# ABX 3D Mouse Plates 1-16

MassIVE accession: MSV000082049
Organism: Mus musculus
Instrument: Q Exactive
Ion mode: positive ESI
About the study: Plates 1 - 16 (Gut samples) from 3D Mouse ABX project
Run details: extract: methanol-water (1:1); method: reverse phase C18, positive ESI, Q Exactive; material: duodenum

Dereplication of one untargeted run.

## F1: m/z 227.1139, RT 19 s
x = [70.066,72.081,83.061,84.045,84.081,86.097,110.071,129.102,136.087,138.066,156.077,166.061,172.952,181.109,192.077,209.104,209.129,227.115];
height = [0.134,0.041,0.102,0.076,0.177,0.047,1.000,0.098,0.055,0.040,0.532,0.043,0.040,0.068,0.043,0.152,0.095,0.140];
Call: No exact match. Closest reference: Histidinyl-Leucine, CC(C)CC(NC(=O)C(N)Cc1c[nH]cn1)C(=O)O ([M+H]+ 269.1608), shifted by -42.0470 (-C3H6). (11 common, 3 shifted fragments) Formula C9H14N4O3, [M+H]+. Treat the relationship as a lead only.
Fragment ions: 70.066: C4H8N+ | 72.081: C4H10N+ | 83.061: C4H7N2+ | 84.045: C4H6NO+ | 84.081: C5H10N+ | 86.097: C5H12N+ | 110.071: C5H8N3+ | 136.087: C7H10N3+ (loss of C2H5NO3) | 138.066: C6H8N3O+ (loss of C3H7NO2) | 156.077: C6H10N3O2+ (loss of C3H5NO) | 166.061: C7H8N3O2+ (loss of C2H7NO) | 181.109: C8H13N4O+ (loss of CH2O2) | 209.104: C9H13N4O2+ (loss of H2O) | 227.115: precursor

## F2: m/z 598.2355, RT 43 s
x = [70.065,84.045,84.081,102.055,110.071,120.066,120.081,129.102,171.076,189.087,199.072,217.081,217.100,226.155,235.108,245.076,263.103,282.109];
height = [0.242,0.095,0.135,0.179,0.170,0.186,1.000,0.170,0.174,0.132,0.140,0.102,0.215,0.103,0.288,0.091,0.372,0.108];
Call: C25H36N5O12+; most likely C25H35N5O12 as [M+H]+. No structure assigned.
Chance of each structure for C25H35N5O12 [M+H]+: CC(O)C(NC(=O)C(CO)NC(=O)C(CCC(=O)O)NC(=O)C(CC(=O)O)NC(=O)C(N)Cc1ccccc1)C(=O)O (in silico) (21%) | other (79%)
Fragment ions: 70.065: C4H8N+ | 84.045: C4H6NO+ | 84.081: C5H10N+ | 102.055: C4H8NO2+ | 110.071: C5H8N3+ | 120.066: C4H10NO3+ | 120.081: C8H10N+ | 171.076: C7H11N2O3+ | 189.087: C7H13N2O4+ | 199.072: C8H11N2O4+ | 217.081: C8H13N2O5+ | 226.155: C11H20N3O2+ | 235.108: C12H15N2O3+ | 263.103: C13H15N2O4+ | 282.109: C12H16N3O5+

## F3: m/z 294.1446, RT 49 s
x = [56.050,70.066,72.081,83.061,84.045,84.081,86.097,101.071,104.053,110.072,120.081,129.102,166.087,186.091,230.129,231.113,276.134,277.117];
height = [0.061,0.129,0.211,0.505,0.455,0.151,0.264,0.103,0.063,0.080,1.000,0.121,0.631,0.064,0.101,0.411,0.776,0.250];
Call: Composition C14H20N3O4+; not identified further. Class: Carboxylic acids and derivatives.
Fragment ions: 56.050: C3H6N+ | 70.066: C4H8N+ | 72.081: C4H10N+ | 83.061: C4H7N2+ | 84.045: C4H6NO+ | 84.081: C5H10N+ | 86.097: C5H12N+ | 101.071: C4H9N2O+ | 110.072: C5H8N3+ | 120.081: C8H10N+ | 166.087: C9H12NO2+ | 186.091: C12H12NO+ | 230.129: C13H16N3O+ (loss of CH2O2 + H2O) | 231.113: C13H15N2O2+ (loss of CH5NO2) | 276.134: C14H18N3O3+ (loss of H2O)

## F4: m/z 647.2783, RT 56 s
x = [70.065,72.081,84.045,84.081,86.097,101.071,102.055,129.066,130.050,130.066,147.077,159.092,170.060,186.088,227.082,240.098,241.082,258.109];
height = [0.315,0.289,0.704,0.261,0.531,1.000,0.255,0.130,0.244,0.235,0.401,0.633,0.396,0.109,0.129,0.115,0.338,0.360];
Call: C28H39N8O10+; most likely C28H38N8O10 as [M+H]+. No structure assigned. Class: Polypeptides.
Fragment ions: 70.065: C4H8N+ | 72.081: C4H10N+ | 84.045: C4H6NO+ | 84.081: C5H10N+ | 86.097: C5H12N+ | 101.071: C4H9N2O+ | 102.055: C4H8NO2+ | 129.066: C5H9N2O2+ | 130.050: C5H8NO3+ | 130.066: C9H8N+ | 147.077: C5H11N2O3+ | 159.092: C10H11N2+ | 170.060: C11H8NO+ | 186.088: C7H12N3O3+ | 227.082: C13H11N2O2+ | 240.098: C10H14N3O4+ | 241.082: C10H13N2O5+ | 258.109: C10H16N3O5+

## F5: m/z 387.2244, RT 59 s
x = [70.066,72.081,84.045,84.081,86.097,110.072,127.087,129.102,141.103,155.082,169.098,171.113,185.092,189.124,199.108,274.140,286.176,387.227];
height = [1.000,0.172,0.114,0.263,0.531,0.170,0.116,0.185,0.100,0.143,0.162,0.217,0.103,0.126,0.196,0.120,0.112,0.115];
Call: C17H31N4O6+; most likely C17H30N4O6 as [M+H]+. No structure assigned. Class: Polypeptides.
Fragment ions: 70.066: C4H8N+ | 72.081: C4H10N+ | 84.045: C4H6NO+ | 84.081: C5H10N+ | 86.097: C5H12N+ | 110.072: C5H8N3+ | 127.087: C6H11N2O+ | 141.103: C7H13N2O+ | 155.082: C7H11N2O2+ | 169.098: C8H13N2O2+ | 171.113: C8H15N2O2+ | 185.092: C8H13N2O3+ | 189.124: C8H17N2O3+ | 199.108: C9H15N2O3+ | 274.140: C11H20N3O5+ | 286.176: C13H24N3O4+ | 387.227: precursor

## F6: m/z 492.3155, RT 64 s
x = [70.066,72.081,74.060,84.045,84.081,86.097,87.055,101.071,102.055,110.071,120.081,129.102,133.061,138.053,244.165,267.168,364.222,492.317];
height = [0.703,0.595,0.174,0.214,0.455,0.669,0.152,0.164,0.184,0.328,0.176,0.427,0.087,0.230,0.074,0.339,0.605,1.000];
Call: C23H43N5NaO5+; most likely C23H43N5O5 as [M+Na]+. No structure assigned. Class: Polypeptides. Another ion of the same compound would help confirm this.
Fragment ions: 70.066: C4H8N+ | 72.081: C4H10N+ | 74.060: C3H8NO+ | 84.045: C4H6NO+ | 84.081: C5H10N+ | 86.097: C5H12N+ | 87.055: C3H7N2O+ | 101.071: C4H9N2O+ | 102.055: C4H8NO2+ | 110.071: C5H8N3+ | 120.081: C8H10N+ | 133.061: C4H9N2O3+ | 138.053: C5H9NNaO2+ | 244.165: C9H23N3NaO3+ | 267.168: C12H24N2NaO3+ | 364.222: C17H31N3NaO4+ | 492.317: precursor

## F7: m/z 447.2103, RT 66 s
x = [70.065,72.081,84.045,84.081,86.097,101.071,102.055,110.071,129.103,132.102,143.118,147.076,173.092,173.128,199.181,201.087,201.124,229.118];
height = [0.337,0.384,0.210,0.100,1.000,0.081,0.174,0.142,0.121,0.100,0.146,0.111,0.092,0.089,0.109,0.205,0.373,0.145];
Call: C18H31N4O9+; most likely C18H30N4O9 as [M+H]+. No structure assigned. Class: Polypeptides.
Fragment ions: 70.065: C4H8N+ | 72.081: C4H10N+ | 84.045: C4H6NO+ | 84.081: C5H10N+ | 86.097: C5H12N+ | 101.071: C4H9N2O+ | 102.055: C4H8NO2+ | 110.071: C5H8N3+ | 132.102: C6H14NO2+ | 143.118: C7H15N2O+ | 147.076: C5H11N2O3+ | 173.092: C7H13N2O3+ | 173.128: C8H17N2O2+ | 199.181: C11H23N2O+ | 201.087: C8H13N2O4+ | 201.124: C9H17N2O3+ | 229.118: C10H17N2O4+

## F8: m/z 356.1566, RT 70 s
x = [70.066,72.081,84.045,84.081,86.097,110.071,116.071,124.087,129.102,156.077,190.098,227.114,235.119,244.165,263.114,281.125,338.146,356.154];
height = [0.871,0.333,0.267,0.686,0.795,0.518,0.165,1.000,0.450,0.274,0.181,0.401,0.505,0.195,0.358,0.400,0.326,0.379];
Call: C14H22N5O6+; most likely C14H21N5O6 as [M+H]+. No structure assigned.
Chance of each structure for C14H21N5O6 [M+H]+: Cn1cnc(CC(NC(=O)C(N)CCC(=O)O)C(=O)NCC(=O)O)c1 (in silico) (19%) | other (81%)
Fragment ions: 70.066: C4H8N+ | 72.081: C4H10N+ | 84.045: C4H6NO+ | 84.081: C5H10N+ | 86.097: C5H12N+ | 110.071: C5H8N3+ | 116.071: C5H10NO2+ | 124.087: C6H10N3+ | 156.077: C6H10N3O2+ | 190.098: C10H12N3O+ | 227.114: C9H15N4O3+ | 244.165: C11H22N3O3+ | 263.114: C12H15N4O3+ (loss of C2H7NO3) | 281.125: C12H17N4O4+ (loss of C2H5NO2) | 338.146: C14H20N5O5+ (loss of H2O) | 356.154: precursor

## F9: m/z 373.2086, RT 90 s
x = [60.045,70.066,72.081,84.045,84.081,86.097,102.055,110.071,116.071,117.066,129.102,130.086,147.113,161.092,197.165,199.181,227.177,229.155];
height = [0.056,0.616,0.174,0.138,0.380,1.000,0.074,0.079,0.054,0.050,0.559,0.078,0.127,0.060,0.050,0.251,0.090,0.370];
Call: C16H29N4O6+; most likely C16H28N4O6 as [M+H]+. No structure assigned. Class: Polypeptides.
Fragment ions: 60.045: C2H6NO+ | 70.066: C4H8N+ | 72.081: C4H10N+ | 84.045: C4H6NO+ | 84.081: C5H10N+ | 86.097: C5H12N+ | 102.055: C4H8NO2+ | 110.071: C5H8N3+ | 116.071: C5H10NO2+ | 117.066: C4H9N2O2+ | 130.086: C6H12NO2+ | 147.113: C6H15N2O2+ | 161.092: C6H13N2O3+ | 197.165: C11H21N2O+ | 199.181: C11H23N2O+ | 229.155: C11H21N2O3+

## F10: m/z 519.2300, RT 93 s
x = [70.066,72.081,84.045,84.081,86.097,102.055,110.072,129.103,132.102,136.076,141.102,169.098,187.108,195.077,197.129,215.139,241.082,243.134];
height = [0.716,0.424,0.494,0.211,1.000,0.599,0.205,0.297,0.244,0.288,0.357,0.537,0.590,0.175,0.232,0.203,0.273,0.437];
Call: C21H35N4O11+; most likely C21H34N4O11 as [M+H]+. No structure assigned.
Chance of each structure for C21H34N4O11 [M+H]+: CC(C)CC(NC(=O)C(CCC(=O)O)NC(=O)C(CCC(=O)O)NC(=O)C(N)CCC(=O)O)C(=O)O (in silico) (9%) | CCC(C)C(NC(=O)C(CCC(=O)O)NC(=O)C(CCC(=O)O)NC(=O)C(N)CCC(=O)O)C(=O)O (in silico) (6%) | other (85%)
Fragment ions: 70.066: C4H8N+ | 72.081: C4H10N+ | 84.045: C4H6NO+ | 84.081: C5H10N+ | 86.097: C5H12N+ | 102.055: C4H8NO2+ | 110.072: C5H8N3+ | 132.102: C6H14NO2+ | 136.076: C8H10NO+ | 141.102: C7H13N2O+ | 169.098: C8H13N2O2+ | 187.108: C8H15N2O3+ | 195.077: C9H11N2O3+ | 197.129: C10H17N2O2+ | 215.139: C10H19N2O3+ | 241.082: C10H13N2O5+ | 243.134: C11H19N2O4+

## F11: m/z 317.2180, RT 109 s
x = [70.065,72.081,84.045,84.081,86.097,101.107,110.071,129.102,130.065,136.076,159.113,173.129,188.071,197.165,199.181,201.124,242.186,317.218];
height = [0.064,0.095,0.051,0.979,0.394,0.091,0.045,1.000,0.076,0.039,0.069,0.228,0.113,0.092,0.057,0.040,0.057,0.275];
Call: C14H29N4O4+; most likely C14H28N4O4 as [M+H]+. No structure assigned. Class: Polypeptides.
Fragment ions: 70.065: C4H8N+ | 72.081: C4H10N+ | 84.045: C4H6NO+ | 84.081: C5H10N+ | 86.097: C5H12N+ | 101.107: C5H13N2+ | 110.071: C5H8N3+ | 130.065: C9H8N+ | 159.113: C7H15N2O2+ | 173.129: C8H17N2O2+ | 197.165: C11H21N2O+ | 199.181: C11H23N2O+ | 201.124: C9H17N2O3+ | 242.186: C12H24N3O2+ (loss of C2H5NO2) | 317.218: precursor

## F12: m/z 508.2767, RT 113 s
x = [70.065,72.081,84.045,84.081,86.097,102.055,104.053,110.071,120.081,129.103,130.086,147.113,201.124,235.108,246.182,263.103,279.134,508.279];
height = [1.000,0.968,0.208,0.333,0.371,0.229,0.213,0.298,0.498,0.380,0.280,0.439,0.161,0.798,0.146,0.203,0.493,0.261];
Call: Composition C24H38N5O7+; not identified further. Another ion of the same compound would help confirm this.
Fragment ions: 70.065: C4H8N+ | 72.081: C4H10N+ | 84.045: C4H6NO+ | 84.081: C5H10N+ | 86.097: C5H12N+ | 102.055: C4H8NO2+ | 110.071: C5H8N3+ | 120.081: C8H10N+ | 130.086: C6H12NO2+ | 147.113: C6H15N2O2+ | 201.124: C9H17N2O3+ | 235.108: C12H15N2O3+ | 246.182: C11H24N3O3+ | 263.103: C13H15N2O4+ | 279.134: C14H19N2O4+ | 508.279: precursor

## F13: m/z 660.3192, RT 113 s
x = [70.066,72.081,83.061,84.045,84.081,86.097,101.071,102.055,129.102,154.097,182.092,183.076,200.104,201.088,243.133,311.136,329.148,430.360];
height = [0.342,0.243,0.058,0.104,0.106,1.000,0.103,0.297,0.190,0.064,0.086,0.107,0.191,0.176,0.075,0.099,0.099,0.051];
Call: C27H46N7O12+; most likely C27H45N7O12 as [M+H]+. No structure assigned.
Fragment ions: 70.066: C4H8N+ | 72.081: C4H10N+ | 83.061: C4H7N2+ | 84.045: C4H6NO+ | 84.081: C5H10N+ | 86.097: C5H12N+ | 101.071: C4H9N2O+ | 102.055: C4H8NO2+ | 154.097: C7H12N3O+ | 182.092: C8H12N3O2+ | 183.076: C8H11N2O3+ | 200.104: C8H14N3O3+ | 243.133: C11H19N2O4+ | 311.136: C13H19N4O5+

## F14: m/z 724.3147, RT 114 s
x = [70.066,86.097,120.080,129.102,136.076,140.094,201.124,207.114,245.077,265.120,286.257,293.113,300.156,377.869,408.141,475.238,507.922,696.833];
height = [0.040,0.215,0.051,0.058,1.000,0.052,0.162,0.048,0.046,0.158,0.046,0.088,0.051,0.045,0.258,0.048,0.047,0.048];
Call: C31H46N7O13+; most likely C31H45N7O13 as [M+H]+. No structure assigned.
Fragment ions: 70.066: C4H8N+ | 86.097: C5H12N+ | 120.080: C8H10N+ | 136.076: C8H10NO+ | 201.124: C9H17N2O3+ | 207.114: C11H15N2O2+ | 245.077: C9H13N2O6+ | 265.120: C14H13N6+ | 293.113: C14H17N2O5+ | 408.141: C18H22N3O8+

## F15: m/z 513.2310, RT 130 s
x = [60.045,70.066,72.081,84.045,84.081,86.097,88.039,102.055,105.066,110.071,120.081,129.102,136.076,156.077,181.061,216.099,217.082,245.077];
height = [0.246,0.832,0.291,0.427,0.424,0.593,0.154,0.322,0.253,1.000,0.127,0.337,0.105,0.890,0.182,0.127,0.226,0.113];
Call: Composition C21H33N6O9+; not identified further. Class: Polypeptides.
Fragment ions: 60.045: C2H6NO+ | 70.066: C4H8N+ | 72.081: C4H10N+ | 84.045: C4H6NO+ | 84.081: C5H10N+ | 86.097: C5H12N+ | 88.039: C3H6NO2+ | 102.055: C4H8NO2+ | 105.066: C3H9N2O2+ | 110.071: C5H8N3+ | 120.081: C8H10N+ | 136.076: C8H10NO+ | 156.077: C6H10N3O2+ | 181.061: C8H9N2O3+ | 216.099: C8H14N3O4+ | 217.082: C8H13N2O5+

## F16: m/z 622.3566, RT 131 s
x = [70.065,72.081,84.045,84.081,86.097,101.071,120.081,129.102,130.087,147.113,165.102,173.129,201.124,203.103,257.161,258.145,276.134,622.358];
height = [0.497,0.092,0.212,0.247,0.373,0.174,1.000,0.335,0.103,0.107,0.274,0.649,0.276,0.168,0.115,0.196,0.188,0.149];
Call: C29H48N7O8+; most likely C29H47N7O8 as [M+H]+. No structure assigned. Class: Polypeptides.
Chance of each structure for C29H47N7O8 [M+H]+: CCC(C)C(NC(=O)C(N)CO)C(=O)NC(Cc1ccccc1)C(=O)NC(CCC(N)=O)C(=O)NC(CCCCN)C(=O)O (in silico) (19%) | other (81%)
Fragment ions: 70.065: C4H8N+ | 72.081: C4H10N+ | 84.045: C4H6NO+ | 84.081: C5H10N+ | 86.097: C5H12N+ | 101.071: C4H9N2O+ | 120.081: C8H10N+ | 130.087: C6H12NO2+ | 147.113: C6H15N2O2+ | 165.102: C9H13N2O+ | 173.129: C8H17N2O2+ | 201.124: C9H17N2O3+ | 203.103: C8H15N2O4+ | 257.161: C11H21N4O3+ | 258.145: C11H20N3O4+ | 276.134: C14H18N3O3+ | 622.358: precursor

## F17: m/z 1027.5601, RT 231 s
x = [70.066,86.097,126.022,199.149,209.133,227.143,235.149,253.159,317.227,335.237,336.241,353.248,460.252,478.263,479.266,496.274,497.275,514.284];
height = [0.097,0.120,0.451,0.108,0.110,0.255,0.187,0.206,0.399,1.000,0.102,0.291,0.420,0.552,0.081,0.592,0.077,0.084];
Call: Composition C52H87N2O14S2+; not identified further. Class: Steroids and steroid derivatives.
Fragment ions: 70.066: C4H8N+ | 86.097: C5H12N+ | 126.022: C2H8NO3S+ | 199.149: C15H19+ | 227.143: C16H19O+ | 460.252: C26H38NO4S+ | 478.263: C26H40NO5S+ | 496.274: C26H42NO6S+

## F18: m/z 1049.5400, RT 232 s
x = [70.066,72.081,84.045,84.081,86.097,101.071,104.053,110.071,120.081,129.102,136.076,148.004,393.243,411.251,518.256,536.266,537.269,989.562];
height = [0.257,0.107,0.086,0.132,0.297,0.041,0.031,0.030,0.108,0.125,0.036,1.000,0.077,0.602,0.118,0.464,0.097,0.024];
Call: Composition C52H86N2NaO14S2+; not identified further. Class: Steroids and steroid derivatives.
Fragment ions: 70.066: C4H8N+ | 72.081: C4H10N+ | 84.045: C4H6NO+ | 84.081: C5H10N+ | 86.097: C5H12N+ | 101.071: C4H9N2O+ | 120.081: C8H10N+ | 148.004: C2H7NNaO3S+

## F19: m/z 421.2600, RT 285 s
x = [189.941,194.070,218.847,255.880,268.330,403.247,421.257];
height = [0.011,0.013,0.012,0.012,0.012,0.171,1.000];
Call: No confident match or formula.

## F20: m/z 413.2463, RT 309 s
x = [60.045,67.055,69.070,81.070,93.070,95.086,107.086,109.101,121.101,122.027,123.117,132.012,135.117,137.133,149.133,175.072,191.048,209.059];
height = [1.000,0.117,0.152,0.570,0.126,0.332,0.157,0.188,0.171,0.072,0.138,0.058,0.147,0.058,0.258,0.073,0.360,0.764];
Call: C21H37N2O4S+; most likely C21H36N2O4S as [M+H]+. No structure assigned.
Chance of each structure for C21H36N2O4S [M+H]+: CC(C)=CCCC(C)=CCCC(C)=CCSCC(NC(=O)C(N)CO)C(=O)O (in silico) (21%) | other (79%)
Fragment ions: 60.045: C2H6NO+ | 67.055: C5H7+ | 69.070: C5H9+ | 81.070: C6H9+ | 93.070: C7H9+ | 95.086: C7H11+ | 107.086: C8H11+ | 109.101: C8H13+ | 121.101: C9H13+ | 122.027: C3H8NO2S+ | 123.117: C9H15+ | 132.012: C4H6NO2S+ | 135.117: C10H15+ | 137.133: C10H17+ | 149.133: C11H17+ | 175.072: C6H11N2O4+ | 191.048: C6H11N2O3S+

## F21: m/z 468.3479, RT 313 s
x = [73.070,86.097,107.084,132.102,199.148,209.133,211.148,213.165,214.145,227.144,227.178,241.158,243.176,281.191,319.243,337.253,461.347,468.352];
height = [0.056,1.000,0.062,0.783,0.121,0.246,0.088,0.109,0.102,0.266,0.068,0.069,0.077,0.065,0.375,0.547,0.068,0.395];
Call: Composition C30H46NO3+; not identified further. Class: Steroids and steroid derivatives.
Fragment ions: 86.097: C5H12N+ | 132.102: C6H14NO2+ | 199.148: C15H19+ | 209.133: C16H17+ | 211.148: C16H19+ | 213.165: C16H21+ | 214.145: C11H20NO3+ | 227.144: C16H19O+ | 243.176: C17H23O+ | 281.191: C20H25O+ | 319.243: C24H31+ | 337.253: C24H33O+ | 468.352: precursor

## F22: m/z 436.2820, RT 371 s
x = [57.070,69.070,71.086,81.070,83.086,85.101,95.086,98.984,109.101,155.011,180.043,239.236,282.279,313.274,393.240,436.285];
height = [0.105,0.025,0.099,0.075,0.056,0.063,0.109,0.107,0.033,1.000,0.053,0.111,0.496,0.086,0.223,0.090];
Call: Composition C21H43NO6P+; not identified further. Class: Glycerophospholipids.
Fragment ions: 57.070: C4H9+ | 71.086: C5H11+ | 81.070: C6H9+ | 83.086: C6H11+ | 85.101: C6H13+ | 95.086: C7H11+ | 98.984: H4O4P+ | 155.011: C3H8O5P+ | 180.043: C5H11NO4P+ | 239.236: C16H31O+ | 282.279: C18H36NO+ | 313.274: C19H37O3+ | 393.240: C19H38O6P+ (loss of C2H5N) | 436.285: precursor

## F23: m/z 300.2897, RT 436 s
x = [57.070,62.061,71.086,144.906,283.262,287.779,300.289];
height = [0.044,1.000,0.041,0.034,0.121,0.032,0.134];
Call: N-acylethanolamine; NAE 16:0; C18H37NO2; [M+H]+. The spectrum gives chain length, not branching or attachment site.
Fragment ions: 57.070: C4H9+ | 62.061: C2H8NO+ | 71.086: C5H11+ | 300.289: precursor
